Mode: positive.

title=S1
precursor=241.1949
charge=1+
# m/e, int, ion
105.070, 54, C8H9+ (loss of C10H16)
131.086, 53, C10H11+ (loss of C8H14)
133.101, 50, C10H13+ (loss of C8H12)
145.101, 172, C11H13+ (loss of C7H12)
213.164, 56, C16H21+ (loss of C2H4)
241.195, 999, precursor
Annotation: Ion formula C18H25+; adduct and structure open. Estimated probability 0.98. Observed at 4.6 min.

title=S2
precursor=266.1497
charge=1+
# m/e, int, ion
53.939, 46, 
84.081, 93, C5H10N+ (loss of C8H10N2O3)
101.060, 85, C5H9O2+ (loss of C8H11N3O)
109.076, 290, C6H9N2+ (loss of C7H11NO3)
120.081, 228, C8H10N+ (loss of C5H10N2O3)
152.118, 342, C8H14N3+ (loss of C5H6O3)
163.086, 263, C9H11N2O+ (loss of C4H9NO2)
166.086, 87, C9H12NO2+ (loss of C4H8N2O)
180.113, 999, C9H14N3O+ (loss of C4H6O2)
194.050, 59, 
195.112, 129, C10H15N2O2+ (loss of C3H5NO)
238.155, 277, C12H20N3O2+ (loss of CO)
266.150, 834, precursor
Annotation: Tentative composition C13H20N3O3+. Another ion of the same compound would help confirm this. Estimated probability 0.54. Observed at 0.5 min.

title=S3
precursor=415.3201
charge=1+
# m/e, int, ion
81.070, 164, C6H9+
105.070, 120, C8H9+
107.086, 273, C8H11+
109.102, 157, C8H13+
119.086, 128, C9H11+
135.117, 145, C10H15+
145.101, 279, C11H13+
147.117, 133, C11H15+
159.117, 330, C12H15+
161.132, 102, C12H17+
213.163, 99, C16H21+
227.178, 102, 
397.309, 999, C27H41O2+ (loss of H2O)
415.322, 365, precursor
Annotation: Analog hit: Muricholic acid | CC(CCC(=O)O)C1CCC2C3C(O)C(O)C4CC(O)CCC4(C)C3CCC12C | [M+H-2H2O]+ | delta +42.0470 | +C3H6. That gives C27H43O3+. Treat the relationship as a lead only. Observed at 5.9 min.

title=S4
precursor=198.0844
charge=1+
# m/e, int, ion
86.096, 167, 
110.071, 176, 
112.050, 44, 
126.055, 32, 
138.052, 607, C5H9NNaO2+ (loss of CH4N2O)
139.015, 242, 
152.071, 51, 
152.082, 181, 
153.063, 850, C5H10N2NaO2+ (loss of CH3NO)
155.079, 241, C5H12N2NaO2+ (loss of HNCO)
156.077, 39, 
180.076, 32, 
181.058, 410, C6H10N2NaO3+ (loss of NH3)
198.088, 999, 
Annotation: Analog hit: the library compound | CCCNC(CCCNC(N)=O)C(=O)O | [M+Na]+ | delta -42.0470 | -C3H6. So [M+Na]+ of C6H13N3O3. The scaffold is a hypothesis. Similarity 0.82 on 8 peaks. Observed at 0.3 min.

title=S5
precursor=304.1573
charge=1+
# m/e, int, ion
121.101, 121, C9H13+ (loss of C5H13NO4S)
124.076, 214, 
138.091, 59, 
145.101, 162, C11H13+ (loss of C3H13NO4S)
149.096, 56, C10H13O+ (loss of C4H13NO3S)
163.112, 153, C11H15O+ (loss of C3H11NO3S)
173.096, 104, C12H13O+ (loss of C2H13NO3S)
180.102, 999, C10H14NO2+ (loss of C4H12O2S)
181.106, 204, 
191.107, 367, C12H15O2+ (loss of C2H11NO2S)
209.117, 294, C12H17O3+ (loss of C2H9NOS)
227.127, 148, C12H19O4+ (loss of C2H7NS)
258.112, 147, 
287.132, 65, C14H23O4S+ (loss of NH3)
Annotation: Ion formula C14H26NO4S+; adduct and structure open. Estimated probability 0.94. Observed at 3.2 min.

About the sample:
Source: Rattus
Instrument: Q Exactive
Preparation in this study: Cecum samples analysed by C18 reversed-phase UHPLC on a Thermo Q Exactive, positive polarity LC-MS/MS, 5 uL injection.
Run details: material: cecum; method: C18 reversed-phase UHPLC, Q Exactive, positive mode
Dataset: SEED - Rat Cecum
Tags: SEED, CMI, rat, cecum
